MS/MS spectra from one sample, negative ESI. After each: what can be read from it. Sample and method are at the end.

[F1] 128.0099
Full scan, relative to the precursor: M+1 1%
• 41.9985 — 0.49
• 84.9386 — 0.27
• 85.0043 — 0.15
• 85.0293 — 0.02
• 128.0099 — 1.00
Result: Composition C3H2N3O3-; not identified further. Estimated probability 1.00. Elutes at 7.3 min. Collision energy 30.

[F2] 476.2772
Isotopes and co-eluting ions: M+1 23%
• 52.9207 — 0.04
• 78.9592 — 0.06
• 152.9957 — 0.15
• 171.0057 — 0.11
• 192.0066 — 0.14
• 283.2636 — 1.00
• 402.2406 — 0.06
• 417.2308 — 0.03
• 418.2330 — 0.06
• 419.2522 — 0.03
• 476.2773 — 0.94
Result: Best ion formula, uncertain: C23H43NO7P-. Likely class: Glycerophospholipids. Estimated probability 0.66. Elutes at 7.3 min. Collision energy 30.
Structure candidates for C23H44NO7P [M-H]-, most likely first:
- GP-NAE 18:2, CCCCCC=CCC=CCCCCCCCC(=O)NCCOP(=O)(O)OCC(O)CO: 43%
- CCCCCC=CCC=CCCCCCCCC(=O)C(CN)OP(=O)(O)OCC(O)CO: 5%
- something else: 52%

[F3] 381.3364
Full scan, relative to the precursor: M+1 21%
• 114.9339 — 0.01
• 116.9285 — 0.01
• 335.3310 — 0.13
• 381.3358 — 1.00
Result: Composition C24H45O3-; not identified further. Likely class: Fatty Acyls. Possibly formed in the source. Estimated probability 0.99. Elutes at 7.3 min. Collision energy 30.

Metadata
Organism or sample type: Mus musculus
Acquired on: Thermo Orbitrap Exploris 120
Sample metadata: treatment: sodium fluoride (gavage); material: ileal contents; strain: C57BL/6J; time: 8 weeks; extract: 80% methanol-water; dose: 12 mg/kg
Project: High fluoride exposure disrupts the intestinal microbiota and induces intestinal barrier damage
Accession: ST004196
